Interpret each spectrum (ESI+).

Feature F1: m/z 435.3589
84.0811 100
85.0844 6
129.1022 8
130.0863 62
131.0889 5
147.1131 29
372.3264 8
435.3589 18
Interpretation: C26H47N2O3+; most likely C26H46N2O3 as [M+H]+. No structure assigned. Estimated probability 0.99. Retention time: 6.8 min.
Assigned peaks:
  84.0811 = C5H10N+
  129.1022 = C6H13N2O+
  130.0863 = C6H12NO2+
  147.1131 = C6H15N2O2+
  372.3264 = C25H42NO+ loss of CH5NO2
  435.3589 = precursor

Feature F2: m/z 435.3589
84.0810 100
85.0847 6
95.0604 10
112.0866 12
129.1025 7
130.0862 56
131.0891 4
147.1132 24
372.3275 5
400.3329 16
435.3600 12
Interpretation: C26H47N2O3+; most likely C26H46N2O3 as [M+H]+. No structure assigned. Estimated probability 0.99. Retention time: 6.8 min.
Assigned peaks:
  84.0810 = C5H10N+
  95.0604 = C5H7N2+
  129.1025 = C6H13N2O+
  130.0862 = C6H12NO2+
  147.1132 = C6H15N2O2+
  372.3275 = C25H42NO+ loss of CH5NO2
  435.3600 = precursor

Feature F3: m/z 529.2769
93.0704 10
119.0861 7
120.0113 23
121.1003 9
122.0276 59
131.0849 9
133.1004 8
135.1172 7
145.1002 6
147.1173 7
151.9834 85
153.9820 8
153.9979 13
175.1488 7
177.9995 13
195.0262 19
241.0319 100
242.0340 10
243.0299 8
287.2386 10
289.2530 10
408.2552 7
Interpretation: Ion C26H45N2O5S2+; neutral C26H44N2O5S2, RDBE 6; structure open. Retention time: 6.9 min.
Assigned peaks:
  93.0704 = C7H9+
  119.0861 = C9H11+
  120.0113 = C3H6NO2S+
  121.1003 = C9H13+
  122.0276 = C3H8NO2S+
  131.0849 = C10H11+
  133.1004 = C10H13+
  135.1172 = C10H15+
  147.1173 = C11H15+
  151.9834 = C3H6NO2S2+
  175.1488 = C13H19+
  177.9995 = C5H8NO2S2+
  289.2530 = C20H33O+

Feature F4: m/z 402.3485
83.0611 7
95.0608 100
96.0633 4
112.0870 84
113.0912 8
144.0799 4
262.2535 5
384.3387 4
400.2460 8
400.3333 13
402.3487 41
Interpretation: C25H44N3O+; most likely C25H43N3O as [M+H]+. No structure assigned. Estimated probability 0.99. Retention time: 7.0 min.
Assigned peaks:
  83.0611 = C4H7N2+
  95.0608 = C5H7N2+
  112.0870 = C5H10N3+
  262.2535 = C18H32N+
  384.3387 = C25H42N3+ loss of H2O
  402.3487 = precursor
Structure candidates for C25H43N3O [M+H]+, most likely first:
  CCCCCC=CCC=CCCCCCCCCCC(=O)NCCc1ncc[nH]1 (0.26)
  not listed (0.74)

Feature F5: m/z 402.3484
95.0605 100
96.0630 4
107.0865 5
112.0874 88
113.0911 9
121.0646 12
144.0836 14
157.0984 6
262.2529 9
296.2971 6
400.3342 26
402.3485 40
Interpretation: C25H44N3O+; most likely C25H43N3O as [M+H]+. No structure assigned. Estimated probability 0.97. Retention time: 7.0 min.
Assigned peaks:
  95.0605 = C5H7N2+
  107.0865 = C8H11+
  112.0874 = C5H10N3+
  121.0646 = C8H9O+
  262.2529 = C18H32N+
  402.3485 = precursor

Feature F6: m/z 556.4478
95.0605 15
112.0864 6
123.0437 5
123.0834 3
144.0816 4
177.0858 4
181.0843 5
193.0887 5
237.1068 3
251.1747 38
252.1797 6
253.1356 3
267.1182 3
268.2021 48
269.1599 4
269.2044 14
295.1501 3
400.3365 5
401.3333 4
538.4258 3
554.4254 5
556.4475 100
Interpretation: Unknown. Retention time: 7.2 min.

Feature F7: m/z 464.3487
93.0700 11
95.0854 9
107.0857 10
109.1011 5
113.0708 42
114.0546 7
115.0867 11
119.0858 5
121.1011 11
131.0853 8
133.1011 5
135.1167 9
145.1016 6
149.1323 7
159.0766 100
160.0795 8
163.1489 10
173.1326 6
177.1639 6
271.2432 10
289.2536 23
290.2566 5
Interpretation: C26H46N3O4+; most likely C26H45N3O4 as [M+H]+. No structure assigned. Likely class: Carboxylic acids and derivatives. Estimated probability 0.96. Retention time: 7.4 min.
Assigned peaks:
  93.0700 = C7H9+
  95.0854 = C7H11+
  107.0857 = C8H11+
  109.1011 = C8H13+
  113.0708 = C5H9N2O+
  114.0546 = C5H8NO2+
  115.0867 = C5H11N2O+
  119.0858 = C9H11+
  121.1011 = C9H13+
  131.0853 = C10H11+
  133.1011 = C10H13+
  135.1167 = C10H15+
  145.1016 = C11H13+
  149.1323 = C11H17+
  159.0766 = C6H11N2O3+
  163.1489 = C12H19+
  173.1326 = C13H17+
  177.1639 = C13H21+
  271.2432 = C20H31+
  289.2536 = C20H33O+

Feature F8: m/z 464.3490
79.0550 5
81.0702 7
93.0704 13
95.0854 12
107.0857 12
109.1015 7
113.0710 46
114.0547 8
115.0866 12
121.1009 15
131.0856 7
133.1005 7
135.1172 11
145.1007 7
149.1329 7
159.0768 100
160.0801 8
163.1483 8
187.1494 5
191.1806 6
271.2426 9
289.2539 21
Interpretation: C26H46N3O4+; most likely C26H45N3O4 as [M+H]+. No structure assigned. Estimated probability 0.96. Retention time: 7.4 min.
Assigned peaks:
  79.0550 = C6H7+
  81.0702 = C6H9+
  93.0704 = C7H9+
  95.0854 = C7H11+
  107.0857 = C8H11+
  109.1015 = C8H13+
  113.0710 = C5H9N2O+
  114.0547 = C5H8NO2+
  115.0866 = C5H11N2O+
  121.1009 = C9H13+
  131.0856 = C10H11+
  133.1005 = C10H13+
  135.1172 = C10H15+
  145.1007 = C11H13+
  149.1329 = C11H17+
  159.0768 = C6H11N2O3+
  163.1483 = C12H19+
  191.1806 = C14H23+
  271.2426 = C20H31+
  289.2539 = C20H33O+

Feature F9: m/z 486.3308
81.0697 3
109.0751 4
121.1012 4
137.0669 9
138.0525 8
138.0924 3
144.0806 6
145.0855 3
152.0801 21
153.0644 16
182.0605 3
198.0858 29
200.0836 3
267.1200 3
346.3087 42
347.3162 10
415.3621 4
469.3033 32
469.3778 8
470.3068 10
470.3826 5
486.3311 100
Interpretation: C26H45N3NaO4+; most likely C26H45N3O4 as [M+Na]+. No structure assigned. Estimated probability 0.94. Retention time: 7.4 min.
Assigned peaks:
  81.0697 = C6H9+
  121.1012 = C9H13+
  138.0525 = C5H9NNaO2+
  138.0924 = C8H12NO+
  145.0855 = C7H13O3+
  152.0801 = C5H11N3NaO+
  153.0644 = C5H10N2NaO2+
  182.0605 = C12H8NO+
  198.0858 = C6H13N3NaO3+
  346.3087 = C21H41NNaO+
  347.3162 = C20H43O4+
  469.3033 = C26H42N2NaO4+ loss of NH3
  486.3311 = precursor

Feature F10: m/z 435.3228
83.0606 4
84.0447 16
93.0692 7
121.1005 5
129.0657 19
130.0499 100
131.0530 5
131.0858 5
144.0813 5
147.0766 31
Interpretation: C25H43N2O4+; most likely C25H42N2O4 as [M+H]+. No structure assigned. Likely class: Carboxylic acids and derivatives. Estimated probability 0.96. Retention time: 7.5 min.
Assigned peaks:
  83.0606 = C4H7N2+
  84.0447 = C4H6NO+
  93.0692 = C7H9+
  121.1005 = C9H13+
  129.0657 = C5H9N2O2+
  130.0499 = C5H8NO3+
  131.0858 = C10H11+
  147.0766 = C5H11N2O3+

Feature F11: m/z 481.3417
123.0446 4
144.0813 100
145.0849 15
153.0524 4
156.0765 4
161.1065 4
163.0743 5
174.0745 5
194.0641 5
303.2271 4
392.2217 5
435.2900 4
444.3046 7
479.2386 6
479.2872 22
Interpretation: No confident match or formula. Retention time: 7.5 min.

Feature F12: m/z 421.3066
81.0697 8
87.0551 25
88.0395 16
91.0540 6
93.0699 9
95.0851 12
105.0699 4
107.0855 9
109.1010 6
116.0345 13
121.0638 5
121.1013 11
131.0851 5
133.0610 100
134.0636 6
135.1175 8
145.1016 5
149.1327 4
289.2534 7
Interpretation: C24H41N2O4+; most likely C24H40N2O4 as [M+H]+. No structure assigned. Estimated probability 0.98. Retention time: 7.5 min.
Assigned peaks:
  81.0697 = C6H9+
  87.0551 = C3H7N2O+
  88.0395 = C3H6NO2+
  91.0540 = C7H7+
  93.0699 = C7H9+
  95.0851 = C7H11+
  105.0699 = C8H9+
  107.0855 = C8H11+
  109.1010 = C8H13+
  116.0345 = C4H6NO3+
  121.1013 = C9H13+
  131.0851 = C10H11+
  133.0610 = C4H9N2O3+
  135.1175 = C10H15+
  145.1016 = C11H13+
  149.1327 = C11H17+
  289.2534 = C20H33O+

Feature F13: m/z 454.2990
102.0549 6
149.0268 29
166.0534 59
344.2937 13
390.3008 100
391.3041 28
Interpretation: C25H44NO4S+; most likely C25H43NO4S as [M+H]+. No structure assigned. Estimated probability 0.98. Retention time: 7.5 min.
Assigned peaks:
  102.0549 = C4H8NO2+
  149.0268 = C5H9O3S+
  166.0534 = C5H12NO3S+
  390.3008 = C24H40NO3+ loss of CH4OS

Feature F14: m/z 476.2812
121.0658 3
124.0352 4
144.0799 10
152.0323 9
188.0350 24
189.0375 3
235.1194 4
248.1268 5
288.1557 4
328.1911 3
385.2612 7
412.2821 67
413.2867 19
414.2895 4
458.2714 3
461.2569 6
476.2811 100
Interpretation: C25H43NNaO4S+; most likely C25H43NO4S as [M+Na]+. No structure assigned. Estimated probability 0.91. Retention time: 7.5 min.
Assigned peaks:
  121.0658 = C8H9O+
  152.0323 = C5H7NNaO3+
  248.1268 = C12H19NNaO3+
  328.1911 = C15H31NNaO3S+
  412.2821 = C24H39NNaO3+ loss of CH4OS
  458.2714 = C25H41NNaO3S+ loss of H2O
  476.2811 = precursor

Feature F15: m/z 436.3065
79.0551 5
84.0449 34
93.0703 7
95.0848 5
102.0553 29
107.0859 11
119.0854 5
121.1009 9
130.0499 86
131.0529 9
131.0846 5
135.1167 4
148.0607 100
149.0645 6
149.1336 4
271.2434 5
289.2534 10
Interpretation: C25H42NO5+; most likely C25H41NO5 as [M+H]+. No structure assigned. Estimated probability 0.99. Retention time: 7.7 min.
Assigned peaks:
  79.0551 = C6H7+
  84.0449 = C4H6NO+
  93.0703 = C7H9+
  95.0848 = C7H11+
  102.0553 = C4H8NO2+
  107.0859 = C8H11+
  119.0854 = C9H11+
  121.1009 = C9H13+
  130.0499 = C5H8NO3+
  135.1167 = C10H15+
  148.0607 = C5H10NO4+
  149.1336 = C11H17+
  271.2434 = C20H31+
  289.2534 = C20H33O+

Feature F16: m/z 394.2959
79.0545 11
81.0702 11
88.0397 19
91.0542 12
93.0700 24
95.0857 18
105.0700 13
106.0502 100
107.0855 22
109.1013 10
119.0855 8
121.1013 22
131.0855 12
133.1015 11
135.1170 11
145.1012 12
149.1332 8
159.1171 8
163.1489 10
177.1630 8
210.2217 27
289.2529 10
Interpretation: The ion is C23H40NO4+. Estimated probability 1.00. Retention time: 7.7 min.
Assigned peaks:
  79.0545 = C6H7+
  81.0702 = C6H9+
  88.0397 = C3H6NO2+
  91.0542 = C7H7+
  93.0700 = C7H9+
  95.0857 = C7H11+
  105.0700 = C8H9+
  106.0502 = C3H8NO3+
  107.0855 = C8H11+
  109.1013 = C8H13+
  119.0855 = C9H11+
  121.1013 = C9H13+
  131.0855 = C10H11+
  133.1015 = C10H13+
  135.1170 = C10H15+
  145.1012 = C11H13+
  149.1332 = C11H17+
  159.1171 = C12H15+
  163.1489 = C12H19+
  177.1630 = C13H21+
  210.2217 = C14H28N+
  289.2529 = C20H33O+

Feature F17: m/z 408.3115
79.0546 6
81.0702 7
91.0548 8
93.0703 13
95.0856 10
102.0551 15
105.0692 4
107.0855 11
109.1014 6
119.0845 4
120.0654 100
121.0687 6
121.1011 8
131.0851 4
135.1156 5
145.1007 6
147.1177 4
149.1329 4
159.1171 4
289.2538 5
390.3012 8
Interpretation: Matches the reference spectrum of FA 20:3 amide of threonine: C24H41NO4, ion [M+H]+. Double-bond position and branching are not determined. Retention time: 7.8 min.
Assigned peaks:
  79.0546 = C6H7+
  81.0702 = C6H9+
  91.0548 = C7H7+
  93.0703 = C7H9+
  95.0856 = C7H11+
  102.0551 = C4H8NO2+
  105.0692 = C8H9+
  107.0855 = C8H11+
  109.1014 = C8H13+
  120.0654 = C4H10NO3+
  121.1011 = C9H13+
  131.0851 = C10H11+
  145.1007 = C11H13+
  147.1177 = C11H15+
  149.1329 = C11H17+
  159.1171 = C12H15+
  289.2538 = C20H33O+
  390.3012 = C24H40NO3+ loss of H2O

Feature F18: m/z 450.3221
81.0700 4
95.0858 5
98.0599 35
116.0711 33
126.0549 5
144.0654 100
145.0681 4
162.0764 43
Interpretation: FA 20:3 amide of aminoadipate, C26H43NO5, [M+H]+ (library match). The chain is known only by its carbons and double bonds. Retention time: 7.8 min.
Assigned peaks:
  81.0700 = C6H9+
  95.0858 = C7H11+
  98.0599 = C5H8NO+
  116.0711 = C5H10NO2+
  162.0764 = C6H12NO4+

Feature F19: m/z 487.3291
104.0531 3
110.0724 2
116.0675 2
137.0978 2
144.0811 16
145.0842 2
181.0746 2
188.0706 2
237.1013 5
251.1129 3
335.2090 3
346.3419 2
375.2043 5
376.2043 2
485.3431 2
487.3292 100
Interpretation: No confident match or formula. Retention time: 7.9 min.

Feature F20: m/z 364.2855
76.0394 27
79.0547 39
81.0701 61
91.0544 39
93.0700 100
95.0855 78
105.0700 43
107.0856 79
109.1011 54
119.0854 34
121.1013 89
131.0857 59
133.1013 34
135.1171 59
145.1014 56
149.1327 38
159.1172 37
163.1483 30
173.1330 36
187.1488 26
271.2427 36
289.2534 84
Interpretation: The ion is C22H38NO3+. Estimated probability 1.00. Retention time: 8.0 min.
Assigned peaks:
  76.0394 = C2H6NO2+
  79.0547 = C6H7+
  81.0701 = C6H9+
  91.0544 = C7H7+
  93.0700 = C7H9+
  95.0855 = C7H11+
  105.0700 = C8H9+
  107.0856 = C8H11+
  109.1011 = C8H13+
  119.0854 = C9H11+
  121.1013 = C9H13+
  131.0857 = C10H11+
  133.1013 = C10H13+
  135.1171 = C10H15+
  145.1014 = C11H13+
  149.1327 = C11H17+
  159.1172 = C12H15+
  163.1483 = C12H19+
  173.1330 = C13H17+
  187.1488 = C14H19+
  271.2427 = C20H31+ loss of C2H7NO3
  289.2534 = C20H33O+ loss of C2H5NO2

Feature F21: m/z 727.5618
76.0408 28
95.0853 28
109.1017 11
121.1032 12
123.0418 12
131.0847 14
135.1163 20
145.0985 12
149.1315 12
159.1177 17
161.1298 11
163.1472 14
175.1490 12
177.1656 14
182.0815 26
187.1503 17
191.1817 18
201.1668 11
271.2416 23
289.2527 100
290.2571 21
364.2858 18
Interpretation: The ion is C44H75N2O6+. Estimated probability 0.92. Retention time: 8.0 min.
Assigned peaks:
  95.0853 = C7H11+
  109.1017 = C8H13+
  131.0847 = C10H11+
  135.1163 = C10H15+
  159.1177 = C12H15+
  175.1490 = C13H19+
  182.0815 = C9H12NO3+
  271.2416 = C20H31+
  289.2527 = C20H33O+
  364.2858 = C22H38NO3+

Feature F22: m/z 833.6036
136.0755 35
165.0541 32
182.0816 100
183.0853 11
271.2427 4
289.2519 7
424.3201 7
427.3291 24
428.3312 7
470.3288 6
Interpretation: No annotation. Retention time: 8.0 min.

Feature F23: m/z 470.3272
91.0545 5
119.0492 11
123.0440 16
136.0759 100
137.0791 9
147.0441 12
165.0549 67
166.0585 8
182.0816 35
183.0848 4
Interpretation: The ion is C29H44NO4+. Estimated probability 1.00. Retention time: 8.0 min.
Assigned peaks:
  91.0545 = C7H7+
  119.0492 = C8H7O+
  123.0440 = C7H7O2+
  136.0759 = C8H10NO+
  147.0441 = C9H7O2+
  165.0549 = C9H9O3+
  182.0816 = C9H12NO3+

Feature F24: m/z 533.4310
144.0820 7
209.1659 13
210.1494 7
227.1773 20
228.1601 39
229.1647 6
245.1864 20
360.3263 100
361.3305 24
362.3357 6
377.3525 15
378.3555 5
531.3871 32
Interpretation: No confident match or formula. Retention time: 8.1 min.

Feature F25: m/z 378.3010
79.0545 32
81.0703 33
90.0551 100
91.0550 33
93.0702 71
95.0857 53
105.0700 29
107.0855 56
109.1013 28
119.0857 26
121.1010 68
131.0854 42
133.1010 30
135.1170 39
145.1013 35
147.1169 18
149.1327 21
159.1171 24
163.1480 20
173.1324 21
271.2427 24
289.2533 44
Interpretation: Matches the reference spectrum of FA 20:3 amide of alanine: C23H39NO3, ion [M+H]+. Retention time: 8.2 min.
Assigned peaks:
  79.0545 = C6H7+
  81.0703 = C6H9+
  90.0551 = C3H8NO2+
  91.0550 = C7H7+
  93.0702 = C7H9+
  95.0857 = C7H11+
  105.0700 = C8H9+
  107.0855 = C8H11+
  109.1013 = C8H13+
  119.0857 = C9H11+
  121.1010 = C9H13+
  131.0854 = C10H11+
  133.1010 = C10H13+
  135.1170 = C10H15+
  145.1013 = C11H13+
  147.1169 = C11H15+
  149.1327 = C11H17+
  159.1171 = C12H15+
  163.1480 = C12H19+
  173.1324 = C13H17+
  271.2427 = C20H31+
  289.2533 = C20H33O+ loss of C3H7NO2

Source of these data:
MS platform: maXis
Material: synthetic N-acyl amide mixture from C20:3 fatty acid
Method: LC-MS/MS positive mode, maXis Q-ToF
Run type: standard
Dataset: Synthetic mixtures of acyl amides
